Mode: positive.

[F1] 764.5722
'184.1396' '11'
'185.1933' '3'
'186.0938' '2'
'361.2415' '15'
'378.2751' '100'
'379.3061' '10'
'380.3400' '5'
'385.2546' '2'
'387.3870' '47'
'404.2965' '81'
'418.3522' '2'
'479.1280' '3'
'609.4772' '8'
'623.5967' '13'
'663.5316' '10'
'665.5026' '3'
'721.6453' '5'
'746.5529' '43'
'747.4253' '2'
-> No confident match or formula. RT = 1255 s

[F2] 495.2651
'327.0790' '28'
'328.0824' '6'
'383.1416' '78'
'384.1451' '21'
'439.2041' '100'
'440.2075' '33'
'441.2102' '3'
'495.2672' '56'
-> Composition C30H40O4P+; not identified further. (p = 1.00). RT = 1256 s.
Peaks: 327.0790: C18H16O4P+ | 383.1416: C22H24O4P+ | 439.2041: C26H32O4P+ (loss of C4H8) | 495.2672: C30H40O4P+ precursor

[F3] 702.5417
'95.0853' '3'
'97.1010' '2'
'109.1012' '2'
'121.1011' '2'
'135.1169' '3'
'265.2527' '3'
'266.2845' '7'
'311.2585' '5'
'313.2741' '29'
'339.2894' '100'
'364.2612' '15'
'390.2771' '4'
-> C39H77NO7P+; most likely C39H76NO7P as [M+H]+. No structure assigned. Class: Glycerophospholipids. (p = 0.99). RT = 1292 s.
Peaks: 266.2845: C18H36N+ | 311.2585: C19H35O3+ | 313.2741: C19H37O3+ | 339.2894: C21H39O3+ | 364.2612: C18H39NO4P+ | 390.2771: C20H41NO4P+

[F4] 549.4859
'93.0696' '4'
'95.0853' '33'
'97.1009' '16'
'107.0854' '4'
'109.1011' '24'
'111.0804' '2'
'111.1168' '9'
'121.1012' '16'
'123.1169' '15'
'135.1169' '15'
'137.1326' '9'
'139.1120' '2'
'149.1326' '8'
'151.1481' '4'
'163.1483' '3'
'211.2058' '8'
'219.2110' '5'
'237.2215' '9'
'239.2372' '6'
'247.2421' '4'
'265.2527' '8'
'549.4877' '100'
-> Composition C35H65O4+; not identified further. Class: Glycerolipids. (p = 0.99). RT = 1314 s.
Peaks: 93.0696: C7H9+ | 95.0853: C7H11+ | 97.1009: C7H13+ | 107.0854: C8H11+ | 109.1011: C8H13+ | 111.0804: C7H11O+ | 111.1168: C8H15+ | 121.1012: C9H13+ | 123.1169: C9H15+ | 135.1169: C10H15+ | 137.1326: C10H17+ | 139.1120: C9H15O+ | 149.1326: C11H17+ | 151.1481: C11H19+ | 163.1483: C12H19+ | 211.2058: C14H27O+ | 219.2110: C16H27+ | 237.2215: C16H29O+ | 239.2372: C16H31O+ | 247.2421: C18H31+ | 265.2527: C18H33O+ | 549.4877: C35H65O4+ precursor

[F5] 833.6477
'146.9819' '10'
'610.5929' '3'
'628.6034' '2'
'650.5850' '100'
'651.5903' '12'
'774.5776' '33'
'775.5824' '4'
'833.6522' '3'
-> C47H91N2NaO6P+; most likely C47H91N2O6P as [M+Na]+. No structure assigned. Class: Sphingolipids. (p = 1.00). RT = 1319 s.
Peaks: 146.9819: C2H5NaO4P+ | 774.5776: C44H82NNaO6P+ (loss of C3H9N) | 833.6522: C47H91N2NaO6P+ precursor

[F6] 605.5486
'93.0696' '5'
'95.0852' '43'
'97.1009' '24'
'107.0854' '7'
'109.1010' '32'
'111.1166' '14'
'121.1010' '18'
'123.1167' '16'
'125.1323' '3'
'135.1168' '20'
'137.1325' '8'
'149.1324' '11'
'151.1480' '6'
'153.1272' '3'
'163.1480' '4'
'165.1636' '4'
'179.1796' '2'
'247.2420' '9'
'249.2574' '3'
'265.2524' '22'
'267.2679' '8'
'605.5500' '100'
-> Composition C39H73O4+; not identified further. Class: Glycerolipids. (p = 0.96). RT = 1327 s.
Peaks: 93.0696: C7H9+ | 95.0852: C7H11+ | 97.1009: C7H13+ | 107.0854: C8H11+ | 109.1010: C8H13+ | 111.1166: C8H15+ | 121.1010: C9H13+ | 123.1167: C9H15+ | 125.1323: C9H17+ | 135.1168: C10H15+ | 137.1325: C10H17+ | 149.1324: C11H17+ | 151.1480: C11H19+ | 153.1272: C10H17O+ | 163.1480: C12H19+ | 165.1636: C12H21+ | 179.1796: C13H23+ | 247.2420: C18H31+ | 249.2574: C18H33+ | 265.2524: C18H33O+ | 267.2679: C18H35O+ | 605.5500: C39H73O4+ precursor

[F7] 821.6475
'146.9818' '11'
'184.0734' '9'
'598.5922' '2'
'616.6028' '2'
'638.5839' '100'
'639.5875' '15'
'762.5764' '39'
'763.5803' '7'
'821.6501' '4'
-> C46H91N2NaO6P+; most likely C46H91N2O6P as [M+Na]+. No structure assigned. Class: Sphingolipids. (p = 0.99). RT = 1357 s.
Peaks: 146.9818: C2H5NaO4P+ | 762.5764: C43H82NNaO6P+ (loss of C3H9N) | 821.6501: C46H91N2NaO6P+ precursor

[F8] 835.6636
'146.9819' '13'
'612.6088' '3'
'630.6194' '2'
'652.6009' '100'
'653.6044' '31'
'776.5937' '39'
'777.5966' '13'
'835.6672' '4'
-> C47H93N2NaO6P+; most likely C47H93N2O6P as [M+Na]+. No structure assigned. Class: Sphingolipids. (p = 0.95). RT = 1390 s.
Peaks: 146.9819: C2H5NaO4P+ | 776.5937: C44H84NNaO6P+ (loss of C3H9N) | 835.6672: C47H93N2NaO6P+ precursor

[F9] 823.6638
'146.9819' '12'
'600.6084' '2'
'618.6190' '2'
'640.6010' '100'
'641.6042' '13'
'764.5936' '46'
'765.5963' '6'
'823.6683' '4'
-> C46H93N2NaO6P+; most likely C46H93N2O6P as [M+Na]+. No structure assigned. (p = 0.92). RT = 1418 s.
Peaks: 146.9819: C2H5NaO4P+ | 764.5936: C43H84NNaO6P+ (loss of C3H9N) | 823.6683: C46H93N2NaO6P+ precursor

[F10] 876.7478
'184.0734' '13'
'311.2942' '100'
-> Not annotated. RT = 1421 s

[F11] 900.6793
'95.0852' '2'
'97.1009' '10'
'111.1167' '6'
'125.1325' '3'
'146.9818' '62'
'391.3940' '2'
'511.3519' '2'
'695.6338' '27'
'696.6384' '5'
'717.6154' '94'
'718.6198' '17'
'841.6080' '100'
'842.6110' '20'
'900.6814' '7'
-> C52H96NNaO7P+; most likely C52H96NO7P as [M+Na]+. No structure assigned. (p = 0.96). RT = 1424 s.
Peaks: 97.1009: C7H13+ | 111.1167: C8H15+ | 146.9818: C2H5NaO4P+ | 841.6080: C49H87NaO7P+ (loss of C3H9N) | 900.6814: C52H96NNaO7P+ precursor

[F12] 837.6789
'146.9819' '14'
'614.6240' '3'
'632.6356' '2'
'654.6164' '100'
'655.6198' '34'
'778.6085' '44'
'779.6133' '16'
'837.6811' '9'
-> C47H95N2NaO6P+; most likely C47H95N2O6P as [M+Na]+. No structure assigned. Class: Sphingolipids. (p = 0.99). RT = 1438 s.
Peaks: 146.9819: C2H5NaO4P+ | 778.6085: C44H86NNaO6P+ (loss of C3H9N) | 837.6811: C47H95N2NaO6P+ precursor

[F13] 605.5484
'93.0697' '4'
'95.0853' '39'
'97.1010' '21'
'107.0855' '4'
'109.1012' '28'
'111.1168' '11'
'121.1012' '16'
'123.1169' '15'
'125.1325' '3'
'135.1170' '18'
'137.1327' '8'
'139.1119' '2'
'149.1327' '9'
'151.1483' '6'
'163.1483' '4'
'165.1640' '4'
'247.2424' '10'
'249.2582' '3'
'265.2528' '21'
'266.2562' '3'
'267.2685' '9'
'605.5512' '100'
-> C39H73O4+; most likely C39H74O5 as [M+H-H2O]+. No structure assigned. Class: Glycerolipids. (p = 0.95). RT = 1443 s.
Peaks: 93.0697: C7H9+ | 95.0853: C7H11+ | 97.1010: C7H13+ | 107.0855: C8H11+ | 109.1012: C8H13+ | 111.1168: C8H15+ | 121.1012: C9H13+ | 123.1169: C9H15+ | 125.1325: C9H17+ | 135.1170: C10H15+ | 137.1327: C10H17+ | 139.1119: C9H15O+ | 149.1327: C11H17+ | 151.1483: C11H19+ | 163.1483: C12H19+ | 165.1640: C12H21+ | 247.2424: C18H31+ | 249.2582: C18H33+ | 265.2528: C18H33O+ | 267.2685: C18H35O+ | 605.5512: C39H73O4+ precursor

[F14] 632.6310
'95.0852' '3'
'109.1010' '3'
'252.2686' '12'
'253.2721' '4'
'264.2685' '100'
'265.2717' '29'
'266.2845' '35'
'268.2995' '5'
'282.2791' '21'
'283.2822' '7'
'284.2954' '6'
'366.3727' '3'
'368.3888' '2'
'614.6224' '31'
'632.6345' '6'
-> Level 3: Cer 18:1;O2/24:0 | C42H83NO3 | [M+H-H2O]+. RT = 1456 s.
Peaks: 252.2686: C17H34N+ | 264.2685: C18H34N+ | 266.2845: C18H36N+ | 268.2995: C18H38N+ | 282.2791: C18H36NO+ | 284.2954: C18H38NO+ | 614.6224: C42H80NO+ (loss of H2O) | 632.6345: C42H82NO2+ precursor

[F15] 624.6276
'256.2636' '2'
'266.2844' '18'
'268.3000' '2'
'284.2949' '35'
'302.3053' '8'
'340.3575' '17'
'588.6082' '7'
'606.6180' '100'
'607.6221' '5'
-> [M+H]+ of Cer 40:0;O2, C40H81NO3; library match, given at the level the spectrum supports. RT = 1476 s.
Peaks: 256.2636: C16H34NO+ | 266.2844: C18H36N+ | 268.3000: C18H38N+ | 284.2949: C18H38NO+ | 302.3053: C18H40NO2+ | 340.3575: C22H46NO+ | 588.6082: C40H78NO+ (loss of 2 H2O) | 606.6180: C40H80NO2+ (loss of H2O)

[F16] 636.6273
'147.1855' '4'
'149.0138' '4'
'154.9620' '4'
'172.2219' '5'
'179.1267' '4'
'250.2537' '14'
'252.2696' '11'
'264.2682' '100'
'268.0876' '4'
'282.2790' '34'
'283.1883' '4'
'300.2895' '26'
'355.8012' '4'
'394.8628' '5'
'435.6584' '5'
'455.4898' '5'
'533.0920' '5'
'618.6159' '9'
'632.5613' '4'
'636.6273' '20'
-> Lipid: Cer 18:1;O2/23:0 (C41H81NO3, [M+H]+). RT = 1483 s.
Peaks: 250.2537: C17H32N+ | 264.2682: C18H34N+ | 282.2790: C18H36NO+ | 300.2895: C18H38NO2+ | 618.6159: C41H80NO2+ (loss of H2O) | 636.6273: C41H82NO3+ precursor

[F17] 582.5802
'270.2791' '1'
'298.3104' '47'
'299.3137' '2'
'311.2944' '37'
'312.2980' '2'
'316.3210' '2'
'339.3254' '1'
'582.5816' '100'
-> Composition C37H76NO3+; not identified further. (p = 0.95). RT = 1488 s.
Peaks: 298.3104: C19H40NO+ | 311.2944: C20H39O2+ | 316.3210: C19H42NO2+ | 582.5816: C37H76NO3+ precursor

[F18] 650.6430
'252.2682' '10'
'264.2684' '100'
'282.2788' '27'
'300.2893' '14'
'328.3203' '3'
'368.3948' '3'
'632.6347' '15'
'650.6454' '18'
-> Cer 18:1;O2/24:0, C42H83NO3, [M+H]+; ceramide by its class-specific fragments. RT = 1505 s.
Peaks: 252.2682: C17H34N+ | 264.2684: C18H34N+ | 282.2788: C18H36NO+ | 300.2893: C18H38NO2+ | 632.6347: C42H82NO2+ (loss of H2O) | 650.6454: C42H84NO3+ precursor

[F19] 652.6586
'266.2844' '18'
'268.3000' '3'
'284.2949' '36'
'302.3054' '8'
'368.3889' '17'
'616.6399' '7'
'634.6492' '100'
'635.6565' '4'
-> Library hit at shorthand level: Cer 42:0;O2 | C42H85NO3 | [M+H]+. Belongs to ceramide. RT = 1524 s.
Peaks: 266.2844: C18H36N+ | 268.3000: C18H38N+ | 284.2949: C18H38NO+ | 302.3054: C18H40NO2+ | 368.3889: C24H50NO+ | 616.6399: C42H82NO+ (loss of 2 H2O) | 634.6492: C42H84NO2+ (loss of H2O)

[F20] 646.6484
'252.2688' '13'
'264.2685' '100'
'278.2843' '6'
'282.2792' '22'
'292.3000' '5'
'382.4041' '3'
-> Head-group and chain ions give ceramide: Cer 18:1;O2/25:0, C43H85NO3, [M+H-H2O]+. RT = 1530 s.
Peaks: 252.2688: C17H34N+ | 264.2685: C18H34N+ | 278.2843: C19H36N+ | 282.2792: C18H36NO+ | 292.3000: C20H38N+

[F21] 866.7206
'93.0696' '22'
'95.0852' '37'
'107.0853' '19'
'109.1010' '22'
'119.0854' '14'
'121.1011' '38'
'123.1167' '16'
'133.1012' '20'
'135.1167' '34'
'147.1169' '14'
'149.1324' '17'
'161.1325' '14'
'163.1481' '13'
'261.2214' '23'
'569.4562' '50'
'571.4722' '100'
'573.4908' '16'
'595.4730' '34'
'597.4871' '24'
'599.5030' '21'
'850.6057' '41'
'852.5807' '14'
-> [M+NH4]+ of TG 52:7, C55H92O6 (rule-based lipid annotation). RT = 1544 s.
Peaks: 93.0696: C7H9+ | 95.0852: C7H11+ | 107.0853: C8H11+ | 109.1010: C8H13+ | 119.0854: C9H11+ | 121.1011: C9H13+ | 123.1167: C9H15+ | 133.1012: C10H13+ | 135.1167: C10H15+ | 147.1169: C11H15+ | 149.1324: C11H17+ | 161.1325: C12H17+ | 163.1481: C12H19+ | 261.2214: C18H29O+ | 569.4562: C37H61O4+ | 571.4722: C37H63O4+ | 573.4908: C40H63NO+• | 595.4730: C39H63O4+ | 597.4871: C39H65O4+ | 599.5030: C39H67O4+

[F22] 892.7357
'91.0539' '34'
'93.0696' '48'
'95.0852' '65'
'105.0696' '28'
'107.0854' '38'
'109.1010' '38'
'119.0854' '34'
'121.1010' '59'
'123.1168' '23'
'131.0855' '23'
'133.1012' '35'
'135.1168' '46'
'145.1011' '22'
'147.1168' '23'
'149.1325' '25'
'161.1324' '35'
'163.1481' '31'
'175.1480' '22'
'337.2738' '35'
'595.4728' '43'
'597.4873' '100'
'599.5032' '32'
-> [M+NH4]+ of TG 54:8, C57H94O6 (rule-based lipid annotation). RT = 1557 s.
Peaks: 91.0539: C7H7+ | 93.0696: C7H9+ | 95.0852: C7H11+ | 105.0696: C8H9+ | 107.0854: C8H11+ | 109.1010: C8H13+ | 119.0854: C9H11+ | 121.1010: C9H13+ | 123.1168: C9H15+ | 131.0855: C10H11+ | 133.1012: C10H13+ | 135.1168: C10H15+ | 145.1011: C11H13+ | 147.1168: C11H15+ | 149.1325: C11H17+ | 161.1324: C12H17+ | 163.1481: C12H19+ | 175.1480: C13H19+ | 337.2738: C21H37O3+ | 595.4728: C39H63O4+ | 597.4873: C39H65O4+ | 599.5032: C39H67O4+

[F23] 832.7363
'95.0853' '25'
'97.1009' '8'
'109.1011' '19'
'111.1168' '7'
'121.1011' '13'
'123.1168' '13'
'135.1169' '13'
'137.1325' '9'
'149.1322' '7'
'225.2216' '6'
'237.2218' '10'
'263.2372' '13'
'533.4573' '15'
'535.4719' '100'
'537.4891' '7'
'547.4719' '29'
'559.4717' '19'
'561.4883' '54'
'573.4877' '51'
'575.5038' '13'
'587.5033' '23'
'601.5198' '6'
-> Lipid: TG 49:3 (C52H94O6, [M+NH4]+). RT = 1606 s.
Peaks: 95.0853: C7H11+ | 97.1009: C7H13+ | 109.1011: C8H13+ | 111.1168: C8H15+ | 121.1011: C9H13+ | 123.1168: C9H15+ | 135.1169: C10H15+ | 137.1325: C10H17+ | 149.1322: C11H17+ | 225.2216: C15H29O+ | 237.2218: C16H29O+ | 263.2372: C18H31O+ | 533.4573: C34H61O4+ | 535.4719: C34H63O4+ | 537.4891: C34H65O4+ | 547.4719: C35H63O4+ | 559.4717: C36H63O4+ | 561.4883: C36H65O4+ | 573.4877: C37H65O4+ | 575.5038: C37H67O4+ | 587.5033: C38H67O4+ | 601.5198: C39H69O4+

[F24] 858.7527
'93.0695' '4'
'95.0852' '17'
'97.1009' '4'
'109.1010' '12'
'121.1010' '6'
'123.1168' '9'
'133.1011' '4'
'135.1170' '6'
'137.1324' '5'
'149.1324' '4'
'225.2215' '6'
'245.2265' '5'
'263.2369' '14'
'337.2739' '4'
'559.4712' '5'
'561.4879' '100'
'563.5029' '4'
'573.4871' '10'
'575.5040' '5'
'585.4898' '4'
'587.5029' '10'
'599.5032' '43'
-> triacylglycerol; TG 51:4; C54H96O6; [M+NH4]+. RT = 1610 s.
Peaks: 95.0852: C7H11+ | 97.1009: C7H13+ | 109.1010: C8H13+ | 121.1010: C9H13+ | 123.1168: C9H15+ | 133.1011: C10H13+ | 135.1170: C10H15+ | 137.1324: C10H17+ | 149.1324: C11H17+ | 225.2215: C15H29O+ | 245.2265: C18H29+ | 263.2369: C18H31O+ | 337.2739: C21H37O3+ | 559.4712: C36H63O4+ | 561.4879: C36H65O4+ | 563.5029: C36H67O4+ | 573.4871: C37H65O4+ | 575.5040: C37H67O4+ | 585.4898: C38H65O4+ | 587.5029: C38H67O4+ | 599.5032: C39H67O4+

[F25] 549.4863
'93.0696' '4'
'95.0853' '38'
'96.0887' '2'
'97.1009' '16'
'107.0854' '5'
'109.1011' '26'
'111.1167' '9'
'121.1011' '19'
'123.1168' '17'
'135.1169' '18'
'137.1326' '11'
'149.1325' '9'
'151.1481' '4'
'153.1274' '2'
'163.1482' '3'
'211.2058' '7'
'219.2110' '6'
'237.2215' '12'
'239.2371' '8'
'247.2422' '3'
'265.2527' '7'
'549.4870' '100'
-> Composition C35H65O4+; not identified further. (p = 0.99). RT = 1620 s.
Peaks: 93.0696: C7H9+ | 95.0853: C7H11+ | 97.1009: C7H13+ | 107.0854: C8H11+ | 109.1011: C8H13+ | 111.1167: C8H15+ | 121.1011: C9H13+ | 123.1168: C9H15+ | 135.1169: C10H15+ | 137.1326: C10H17+ | 149.1325: C11H17+ | 151.1481: C11H19+ | 153.1274: C10H17O+ | 163.1482: C12H19+ | 211.2058: C14H27O+ | 219.2110: C16H27+ | 237.2215: C16H29O+ | 239.2371: C16H31O+ | 247.2422: C18H31+ | 265.2527: C18H33O+ | 549.4870: C35H65O4+ precursor

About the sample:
Species: Homo sapiens
Study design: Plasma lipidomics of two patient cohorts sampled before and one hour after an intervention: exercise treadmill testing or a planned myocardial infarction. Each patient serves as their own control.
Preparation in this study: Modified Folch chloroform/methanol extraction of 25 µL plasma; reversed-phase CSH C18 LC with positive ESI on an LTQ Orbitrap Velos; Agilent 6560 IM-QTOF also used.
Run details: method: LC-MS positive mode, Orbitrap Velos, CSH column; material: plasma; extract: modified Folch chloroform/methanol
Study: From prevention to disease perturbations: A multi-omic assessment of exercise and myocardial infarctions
